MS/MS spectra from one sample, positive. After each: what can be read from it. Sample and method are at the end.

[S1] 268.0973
- ++++, above 60% of base peak: 222.0913 [C15H12NO+ (CH2O2 lost)] / 268.0967 [C16H14NO3+ (precursor)]
- ++, 5-25%: 86.0969 / 146.0600 [C9H8NO+] / 158.0602 [C10H8NO+] / 180.0806 [C13H10N+ (C3H4O3 lost)] / 194.0964 [C14H12N+ (C2H2O3 lost)] / 209.0836 [C14H11NO+•] / 227.1389
- +, below 5%: 90.9771 / 130.0653 / 132.0444 / 202.0495 / 208.0757 / 212.1068 / 221.9047 / 223.0980 / 227.1739
Result: The ion is C16H14NO3+. Retention time: 4.7 min.

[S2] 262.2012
- ++++, above 60% of base peak: 209.1535 [C13H21O2+ (2 H2O + NH3 lost)] / 221.1147
- +++, 25-60%: 144.0807 / 149.1325 [C11H17+] / 191.1429 [C13H19O+ (H9NO3 lost)]
- ++, 5-25%: 81.0704 [C6H9+] / 90.9771 / 93.0703 [C7H9+] / 95.0859 [C7H11+] / 107.0858 [C8H11+] / 109.1015 [C8H13+] / 111.0443 [C6H7O2+] / 121.0650 [C8H9O+] / 135.0805 [C9H11O+] / 139.0753 [C8H11O2+] / 147.1168 [C11H15+] / 153.0910 / 173.1323 [C13H17+ (H11NO4 lost)] / 217.1334 / 227.1640 [C13H23O3+ (H2O + NH3 lost)]
- +, below 5%: 79.0548 [C6H7+] / 91.0546 / 101.0236 / 111.1172 / 119.0857 / 121.1013 / 123.0804 / 127.0756 / 131.0854 / 137.0958 / 149.0961 / 155.1066 / 163.1485 [C12H19+ (CH9NO4 lost)] / 167.1064 / 177.1250 / 200.1071
Result: C13H28NO4+; most likely C13H24O4 as [M+NH4]+. No structure assigned. Retention time: 4.8 min.

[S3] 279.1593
- ++++, above 60% of base peak: 221.1171 [C13H17O3+ (C3H6O lost)]
- +++, 25-60%: 161.0961 [C11H13O+] / 219.1377 [C14H19O2+ (C2H4O2 lost)] / 279.1569 [C16H23O4+ (precursor)]
- ++, 5-25%: 80.9485 / 126.0373 / 127.0407 / 135.0808 [C9H11O+] / 149.0233 [C8H5O3+] / 163.0385 [C9H7O3+] / 169.0843 / 175.1119 [C12H15O+] / 194.0966 / 203.1069 [C13H15O2+ (C3H8O2 lost)] / 213.9225 / 214.9229 / 237.9391 / 243.0965 / 256.0934 / 261.1479 [C16H21O3+ (H2O lost)]
- +, below 5%: 77.0434 / 77.0471 / 85.0653 / 105.0701 [C8H9+] / 111.0443 [C6H7O2+] / 119.0857 [C9H11+] / 123.0803 / 131.0858 / 133.1014 / 157.1009 / 184.9116 / 201.1277 [C14H17O+ (C2H6O3 lost)] / 217.1228 [C14H17O2+ (C2H6O2 lost)] / 219.0574 / 238.1426 / 243.1365
Result: The ion is C16H23O4+. Retention time: 4.8 min.
Candidates for C16H22O4 [M+H]+, with the chance of each: CC1=CC2CCCC(=O)C23OC2OC(C)(C)OC2C3C1: 0.14 | CC1=CC(=O)C2C(CCC3OC4OC(C)(C)OC4C32)C1: 0.06 | CC1=CCC2C3OC(C)(C)OC3OC23C(=O)CCCC13: 0.06 | not listed: 0.74

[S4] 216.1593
- ++++, above 60% of base peak: 163.1116 [C11H15O+ (2 H2O + NH3 lost)] / 181.1222 [C11H17O2+ (H2O + NH3 lost)]
- +++, 25-60%: 81.0704 [C6H9+] / 121.1014 [C9H13+ (C2H9NO3 lost)] / 145.1011 [C11H13+ (H9NO3 lost)]
- ++, 5-25%: 93.0703 [C7H9+] / 95.0860 [C7H11+] / 105.0703 [C8H9+] / 107.0858 [C8H11+] / 119.0857 [C9H11+ (C2H11NO3 lost)] / 123.0805 [C8H11O+ (C3H11NO2 lost)] / 135.1168 [C10H15+ (CH7NO3 lost)] / 137.1325 [C10H17+ (CH5NO3 lost)] / 139.1117 [C9H15O+ (C2H7NO2 lost)] / 163.1478
- +, below 5%: 79.0547 / 83.0861 [C6H11+] / 97.0652 / 97.1016 [C7H13+] / 109.0651 / 111.0807 / 151.9387 / 153.1274 [C10H17O+ (CH5NO2 lost)] / 198.0912 / 199.1327 [C11H19O3+ (NH3 lost)]
Result: C11H22NO3+; most likely C11H18O3 as [M+NH4]+. No structure assigned. Retention time: 4.9 min.
Candidates for C11H18O3 [M+NH4]+, with the chance of each: 5-(6-oxoheptyl)oxolan-2-one, CC(=O)CCCCCC1CCC(=O)O1: 0.30 | undecane-2,5,10-trione, CC(=O)CCCCC(=O)CCC(C)=O: 0.12 | CC(=O)CCCCC1OC(=O)CC1C (in silico): 0.04 | not listed: 0.54

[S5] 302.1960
- ++++, above 60% of base peak: 161.1324 [C12H17+] / 220.1777 / 225.1487 [C13H21O3+ (C2H7NO2 lost)]
- +++, 25-60%: 83.0610 / 207.1372 [C13H19O2+ (C2H9NO3 lost)] / 219.1743 / 237.9088 / 261.1273 / 267.1594 [C15H23O4+ (H2O + NH3 lost)]
- ++, 5-25%: 81.0704 [C6H9+] / 95.0859 [C7H11+] / 105.0703 [C8H9+] / 107.0859 [C8H11+] / 109.1013 [C8H13+] / 111.0447 [C6H7O2+] / 119.0858 [C9H11+] / 120.0810 / 121.1011 [C9H13+] / 123.0805 [C8H11O+] / 133.1014 [C10H13+] / 136.0619 / 147.1171 [C11H15+] / 151.0757 [C9H11O2+] / 179.1433 [C12H19O+] / 189.1270 [C13H17O+] / 197.1528 [C12H21O2+] / 203.1793 / 206.8870 / 209.1171 [C12H17O3+ (C3H11NO2 lost)] / 221.1535 [C14H21O2+ (CH7NO3 lost)] / 221.1895 / 224.8992 / 239.1649 [C14H23O3+ (CH5NO2 lost)] / 243.1010 / 249.1478 [C15H21O3+ (2 H2O + NH3 lost)] / 249.1834
Result: The ion is C15H28NO5+. Retention time: 4.9 min.

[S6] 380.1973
- ++++, above 60% of base peak: 208.1121 [C15H14N+]
- +++, 25-60%: 362.1856 [C22H24N3O2+ (H2O lost)]
- ++, 5-25%: 158.1178 [C8H16NO2+] / 210.1280 [C15H16N+] / 226.1222 [C15H16NO+] / 274.2012 / 296.1389 [C17H18N3O2+ (C5H8O lost)]
- +, below 5%: 107.0496 / 130.0652 [C9H8N+] / 274.0879 / 308.1594 / 308.1895 / 339.1421
Result: C22H26N3O3+; most likely C22H25N3O3 as [M+H]+. No structure assigned. Retention time: 5.0 min.

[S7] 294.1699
- ++++, above 60% of base peak: 136.0757 [C8H10NO+] / 165.0546 [C9H9O3+] / 182.0812 [C9H12NO3+]
- +++, 25-60%: 95.0860 [C7H11+]
- ++, 5-25%: 119.0493 [C8H7O+] / 123.0442 [C7H7O2+] / 147.0440 [C9H7O2+] / 157.0496 [C7H9O4+]
- +, below 5%: 91.0548 / 113.0963 / 248.1648 / 294.1712 [C16H24NO4+ (precursor)]
Result: The ion is C16H24NO4+. Class: Carboxylic acids and derivatives. Retention time: 5.0 min.

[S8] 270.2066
- ++++, above 60% of base peak: 161.1324 [C12H17+]
- +++, 25-60%: 207.1380 [C13H19O2+ (C2H9NO lost)]
- ++, 5-25%: 81.0703 [C6H9+] / 91.0546 [C7H7+] / 95.0860 [C7H11+] / 105.0702 [C8H9+] / 107.0858 [C8H11+] / 109.1016 [C8H13+] / 111.0444 [C6H7O2+] / 118.0322 / 119.0493 [C8H7O+] / 119.0856 [C9H11+] / 120.0481 / 121.1014 [C9H13+] / 133.1017 [C10H13+] / 137.0598 [C8H9O2+] / 147.1169 [C11H15+] / 151.0755 / 155.0708 [C8H11O3+] / 160.0365 / 163.1481 [C12H19+] / 179.1429 [C12H19O+ (C3H9NO2 lost)] / 189.1274 [C13H17O+ (C2H11NO2 lost)] / 195.1016 / 217.1222 / 235.1333 / 235.1692 [C15H23O2+ (H2O + NH3 lost)] / 252.0659 / 253.1423 / 270.2066 [C15H28NO3+ (precursor)]
- +, below 5%: 93.0704 [C7H9+] / 123.1168 / 133.0646 [C9H9O+] / 139.0757 / 147.0806 / 165.0919
Result: C15H28NO3+; most likely C15H24O3 as [M+NH4]+. No structure assigned. Retention time: 5.0 min.

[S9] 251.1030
- ++++, above 60% of base peak: 146.0600 [C9H8NO+] / 174.0549 [C10H8NO2+ (C2H7NO2 lost)]
- +++, 25-60%: 88.0398 [C3H6NO2+] / 94.0656 [C6H8N+] / 158.0448 [C6H8NO4+ (C6H7N lost)] / 192.0654 [C10H10NO3+ (C2H5NO lost)]
- ++, 5-25%: 99.0082 [C4H3O3+] / 120.0446 [C7H6NO+] / 130.0499 [C5H8NO3+] / 150.0549 [C8H8NO2+] / 163.0865 [C9H11N2O+ (C3H4O3 lost)] / 209.0912 [C10H13N2O3+ (C2H2O lost)] / 233.0920 [C12H13N2O3+ (H2O lost)]
- +, below 5%: 98.9845 / 104.0499 / 116.0346 / 120.0810 / 132.0447 / 136.0754 / 164.0702 / 173.0711 / 191.0813 / 251.1022 [C12H15N2O4+ (precursor)]
Result: The ion is C12H15N2O4+. Class: Organooxygen compounds. Retention time: 5.0 min.

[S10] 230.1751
- ++++, above 60% of base peak: 195.1380 [C12H19O2+ (H2O + NH3 lost)]
- +++, 25-60%: 137.0961 [C9H13O+ (C3H11NO2 lost)] / 177.1275 [C12H17O+ (2 H2O + NH3 lost)]
- ++, 5-25%: 109.1015 [C8H13+] / 119.0858 [C9H11+] / 121.1014 [C9H13+] / 135.1169 [C10H15+ (C2H9NO3 lost)] / 149.1326 [C11H17+ (CH7NO3 lost)] / 159.1169 / 213.1488 [C12H21O3+ (NH3 lost)]
- +, below 5%: 83.0861 [C6H11+] / 85.0652 [C5H9O+] / 93.0704 [C7H9+] / 95.0860 [C7H11+] / 107.0858 [C8H11+] / 111.0808 [C7H11O+] / 139.0751 / 153.1275 [C10H17O+ (C2H7NO2 lost)] / 155.1066 [C9H15O2+ (C3H9NO lost)] / 167.1431 [C11H19O+ (CH5NO2 lost)] / 212.0711
Result: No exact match. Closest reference: 2-((1S)-1-Hydroxypentyl)-4-methoxy-2,3-dihydropyran-6-one, CCCCC(O)C1CC(OC)=CC(=O)O1 ([M+NH4]+ 232.1543), shifted by -1.9793 (+CH2 -O). That gives C12H20O3 ([M+NH4]+). The scaffold is a hypothesis. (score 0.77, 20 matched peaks). Retention time: 5.0 min.

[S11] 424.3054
- ++++, above 60% of base peak: 353.2473 [C24H33O2+ (H9NO3 lost)] / 371.2579 [C24H35O3+ (2 H2O + NH3 lost)] / 389.2683 [C24H37O4+ (H2O + NH3 lost)]
- +++, 25-60%: 162.0912 [C10H12NO+] / 307.2417 [C23H31+] / 325.2525 [C23H33O+ (CH9NO4 lost)]
- ++, 5-25%: 120.0810 / 145.1009 [C11H13+] / 147.1168 [C11H15+] / 159.1169 [C12H15+] / 197.1323 [C15H17+] / 213.1637 [C16H21+] / 231.1745 [C16H23O+] / 243.1379 / 245.1537 / 271.1694 / 317.2267 / 335.2369 [C24H31O+ (H11NO4 lost)] / 343.2632 [C23H35O2+ (CH7NO3 lost)] / 407.2791 [C24H39O5+ (NH3 lost)]
- +, below 5%: 81.0703 / 95.0861 [C7H11+] / 105.0699 / 107.0862 / 119.0857 / 121.1013 / 133.1012 [C10H13+] / 143.0857 / 157.1015 [C12H13+] / 161.1327 / 185.1327 [C14H17+] / 199.1489 / 211.1478 [C16H19+] / 225.1635 [C17H21+] / 227.1429 / 253.1589
Result: The ion is C24H42NO5+. Retention time: 5.0 min.

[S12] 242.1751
- ++++, above 60% of base peak: 161.1324 [C12H17+ (CH7NO3 lost)]
- ++, 5-25%: 81.0704 [C6H9+] / 93.0703 [C7H9+] / 95.0860 [C7H11+] / 105.0702 [C8H9+] / 107.0858 [C8H11+] / 109.1015 [C8H13+] / 119.0493 [C8H7O+] / 119.0857 [C9H11+] / 121.1013 [C9H13+] / 123.1169 [C9H15+] / 133.0648 [C9H9O+] / 133.1012 [C10H13+] / 137.0597 / 139.0753 [C8H11O2+] / 147.1167 [C11H15+ (C2H9NO3 lost)] / 151.0753 / 179.1429 / 189.1272 [C13H17O+ (2 H2O + NH3 lost)] / 207.1379 [C13H19O2+ (H2O + NH3 lost)]
- +, below 5%: 79.0548 [C6H7+] / 91.0546 [C7H7+] / 97.0288 [C5H5O2+] / 109.0287 [C6H5O2+] / 125.0598 [C7H9O2+] / 135.1168 [C10H15+] / 145.1012 [C11H13+ (C2H11NO3 lost)] / 147.0802 [C10H11O+ (C3H13NO2 lost)] / 163.1479 [C12H19+ (CH5NO3 lost)] / 165.0910 [C10H13O2+ (C3H11NO lost)] / 171.1166 [C13H15+ (H9NO3 lost)]
Result: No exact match. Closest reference: 2-(7-hydroxy-6-methyloctyl)-2H-furan-5-one, CC(O)C(C)CCCCCC1C=CC(=O)O1 ([M+NH4]+ 244.1907), shifted by -2.0157 (-H2). That gives C13H20O3 ([M+NH4]+). The formula is firmer than the structure. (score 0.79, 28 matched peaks). Retention time: 5.1 min.

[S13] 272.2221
- ++++, above 60% of base peak: 209.1535 [C13H21O2+ (C2H9NO lost)]
- +++, 25-60%: 149.1325 [C11H17+] / 163.1480 [C12H19+] / 191.1429 [C13H19O+ (C2H11NO2 lost)]
- ++, 5-25%: 81.0705 [C6H9+] / 83.0861 [C6H11+] / 93.0705 [C7H9+] / 95.0860 [C7H11+] / 107.0858 [C8H11+] / 109.1014 [C8H13+] / 121.1012 [C9H13+] / 123.1171 [C9H15+] / 125.0600 [C7H9O2+] / 139.0756 [C8H11O2+] / 153.0909 / 161.1325 [C12H17+] / 173.1325 [C13H17+ (C2H13NO3 lost)] / 201.1639 [C15H21+ (H9NO3 lost)] / 241.2349 / 272.2218 [C15H30NO3+ (precursor)]
- +, below 5%: 79.0548 [C6H7+] / 119.0858 [C9H11+] / 121.0648 [C8H9O+] / 131.0855 [C10H11+] / 133.1009 [C10H13+] / 135.0807 [C9H11O+] / 135.1171 [C10H15+] / 147.1169 [C11H15+] / 149.0958 [C10H13O+] / 159.1171 [C12H15+] / 212.1067 / 213.0910 / 219.1386 / 219.1745 [C15H23O+ (2 H2O + NH3 lost)] / 237.1483 / 255.1584
Result: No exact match. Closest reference: 2-(6-hydroxy-6-methyloctyl)-2H-furan-5-one, CCC(C)(O)CCCCCC1C=CC(=O)O1 ([M+NH4]+ 244.1907), shifted by +28.0313 (+C2H4). Likely C15H26O3, observed as [M+NH4]+. The formula is firmer than the structure. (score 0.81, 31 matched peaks). Retention time: 5.2 min.

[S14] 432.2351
- ++++, above 60% of base peak: 162.0549 [C9H8NO2+]
- +++, 25-60%: 178.0863 [C10H12NO2+]
- ++, 5-25%: 99.0809 [C6H11O+] / 120.0446 [C7H6NO+] / 121.0288 [C7H5O2+] / 136.0759 [C8H10NO+] / 173.1324 [C13H17+] / 242.1538 [C16H20NO+] / 288.1591 [C17H22NO3+] / 414.2640
- +, below 5%: 79.0548 / 81.0704 [C6H9+] / 89.0603 / 93.0702 [C7H9+] / 95.0859 / 97.0650 / 106.0653 / 107.0860 / 109.0653 / 109.1013 / 111.0808 / 119.0859 [C9H11+] / 121.1012 / 125.0599 / 131.0860 / 133.0859 / 133.1011 / 147.0800 / 148.0759 / 159.1171 / 160.0760 / 182.0812 / 201.1271 / 214.1228 / 219.1381
Result: C24H34NO6+; most likely C24H33NO6 as [M+H]+. No structure assigned. Retention time: 5.2 min.
Candidates for C24H33NO6 [M+H]+, with the chance of each: CC(=O)Nc1ccc(C(=O)CC(O)C(C)CC(C)C(O)C(C)C=CC=CC(=O)O)cc1 (in silico): 0.15 | not listed: 0.85

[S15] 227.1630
- ++++, above 60% of base peak: 163.1480 [C12H19+ (CH2O2 + H2O lost)] / 191.1429 [C13H19O+ (2 H2O lost)]
- +++, 25-60%: 81.0704 [C6H9+] / 83.0860 [C6H11+] / 93.0703 [C7H9+] / 95.0859 [C7H11+] / 107.0858 [C8H11+] / 121.1013 [C9H13+] / 123.1169 [C9H15+] / 149.1324 [C11H17+ (C2H6O3 lost)] / 173.1324 [C13H17+ (3 H2O lost)] / 209.1535 [C13H21O2+ (H2O lost)]
- ++, 5-25%: 79.0548 [C6H7+] / 86.0969 / 90.9771 / 91.0546 [C7H7+] / 95.0495 [C6H7O+] / 97.0288 [C5H5O2+] / 97.1016 [C7H13+] / 105.0702 [C8H9+] / 107.0495 [C7H7O+] / 109.0650 [C7H9O+] / 109.1015 [C8H13+] / 111.1170 [C8H15+] / 117.0700 [C9H9+] / 121.0649 [C8H9O+] / 125.0598 [C7H9O2+] / 131.0855 [C10H11+ (C3H12O3 lost)] / 133.1013 [C10H13+ (C3H10O3 lost)] / 135.0804 / 135.1168 [C10H15+ (C3H8O3 lost)] / 139.0752 [C8H11O2+ (C5H12O lost)] / 145.1011 [C11H13+ (C2H10O3 lost)] / 147.1167 [C11H15+ (C2H8O3 lost)] / 149.0960 [C10H13O+ (C3H10O2 lost)] / 153.0908 [C9H13O2+ (C4H10O lost)]
Result: C13H23O3+; most likely C13H22O3 as [M+H]+. No structure assigned. Retention time: 5.2 min.

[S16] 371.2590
- ++++, above 60% of base peak: 353.2471 [C24H33O2+ (H2O lost)] / 371.2579 [C24H35O3+ (precursor)]
- +++, 25-60%: 335.2362 [C24H31O+ (2 H2O lost)]
- ++, 5-25%: 79.0549 [C6H7+] / 81.0705 [C6H9+] / 95.0860 [C7H11+] / 101.0604 [C5H9O2+] / 107.0860 [C8H11+] / 111.0444 [C6H7O2+] / 119.0858 [C9H11+] / 123.0809 [C8H11O+] / 133.1013 [C10H13+] / 145.1013 [C11H13+] / 147.1171 [C11H15+] / 157.1017 [C12H13+] / 159.1169 [C12H15+] / 161.1305 / 171.1167 [C13H15+] / 185.1330 [C14H17+] / 197.1329 [C15H17+] / 199.1475 [C15H19+] / 209.1315 [C16H17+] / 211.1483 [C16H19+] / 225.1635 [C17H21+] / 227.1437 [C16H19O+] / 235.1489 / 243.1384 [C16H19O2+] / 243.1745 [C17H23O+] / 245.1531 [C16H21O2+] / 253.1594 [C18H21O+] / 266.0762 / 307.2428 [C23H31+ (CH2O2 + H2O lost)] / 317.2258 [C24H29+ (3 H2O lost)] / 325.2520 [C23H33O+ (CH2O2 lost)]
- +, below 5%: 189.1274 [C13H17O+] / 253.1946 [C19H25+]
Result: The ion is C24H35O3+. Class: Steroids and steroid derivatives. May be an in-source fragment. Retention time: 5.2 min.

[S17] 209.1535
- ++++, above 60% of base peak: 81.0704 [C6H9+] / 93.0702 [C7H9+] / 107.0858 [C8H11+] / 123.1169 [C9H15+ (C4H6O2 lost)] / 163.1479 [C12H19+ (CH2O2 lost)] / 191.1428 [C13H19O+ (H2O lost)]
- +++, 25-60%: 79.0547 [C6H7+] / 83.0860 [C6H11+] / 95.0859 [C7H11+] / 109.1014 [C8H13+] / 121.1012 [C9H13+ (C4H8O2 lost)] / 131.0854 [C10H11+ (C3H10O2 lost)] / 135.0803 [C9H11O+ (C4H10O lost)] / 149.1323 [C11H17+ (C2H4O2 lost)] / 173.1323 [C13H17+ (2 H2O lost)]
- ++, 5-25%: 83.0496 [C5H7O+] / 91.0546 [C7H7+] / 95.0495 [C6H7O+] / 97.0287 [C5H5O2+] / 97.0651 [C6H9O+] / 97.1015 [C7H13+] / 105.0701 [C8H9+] / 107.0494 [C7H7O+] / 109.0650 [C7H9O+] / 117.0700 / 119.0856 [C9H11+ (C4H10O2 lost)] / 121.0649 [C8H9O+ (C5H12O lost)] / 125.0597 [C7H9O2+ (C6H12 lost)] / 133.1011 [C10H13+ (C3H8O2 lost)] / 135.1167 [C10H15+ (C3H6O2 lost)] / 139.0752 [C8H11O2+ (C5H10 lost)] / 145.1010 [C11H13+ (C2H8O2 lost)] / 147.1167 [C11H15+ (C2H6O2 lost)] / 149.0960 [C10H13O+ (C3H8O lost)] / 153.0908 [C9H13O2+ (C4H8 lost)] / 209.1534 [C13H21O2+ (precursor)]
Result: The ion is C13H21O2+. May be an in-source fragment of S15. Retention time: 5.2 min.

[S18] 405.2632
- ++++, above 60% of base peak: 351.2318 [C24H31O2+ (3 H2O lost)] / 369.2422 [C24H33O3+ (2 H2O lost)]
- +++, 25-60%: 333.2213 [C24H29O+ (H8O4 lost)] / 387.2533 [C24H35O4+ (H2O lost)]
- ++, 5-25%: 93.0703 [C7H9+] / 105.0702 [C8H9+] / 107.0859 [C8H11+] / 121.0651 [C8H9O+] / 125.0959 [C8H13O+] / 145.1010 [C11H13+] / 147.1169 [C11H15+] / 159.1165 [C12H15+] / 169.1010 [C13H13+] / 171.1171 [C13H15+] / 183.1171 [C14H15+] / 195.1170 [C15H15+] / 197.1329 [C15H17+] / 199.1484 [C15H19+] / 209.1328 [C16H17+] / 211.1483 [C16H19+] / 223.1472 / 225.1279 / 227.1430 [C16H19O+] / 243.1381 [C16H19O2+] / 245.1527 [C16H21O2+] / 257.1542 [C17H21O2+] / 269.1537 / 299.2002 [C20H27O2+] / 305.2263 [C23H29+] / 309.1845 [C21H25O2+ (C3H12O3 lost)] / 315.2104 [C24H27+ (H10O5 lost)] / 323.2366 [C23H31O+ (CH6O4 lost)] / 341.2475 [C23H33O2+ (CH2O2 + H2O lost)]
- +, below 5%: 157.1015 [C12H13+] / 215.1438 [C15H19O+] / 229.1590 [C16H21O+]
Result: The ion is C24H37O5+. Class: Steroids and steroid derivatives. Retention time: 5.3 min.

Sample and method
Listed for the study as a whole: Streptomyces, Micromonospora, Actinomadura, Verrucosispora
MS platform: Q Exactive
Run details: medium: medium A1; extract: ethyl acetate; material: bacterial culture crude extract; strain: PTE-049; method: Q Exactive, C18, positive mode; time: 7 days
Dataset: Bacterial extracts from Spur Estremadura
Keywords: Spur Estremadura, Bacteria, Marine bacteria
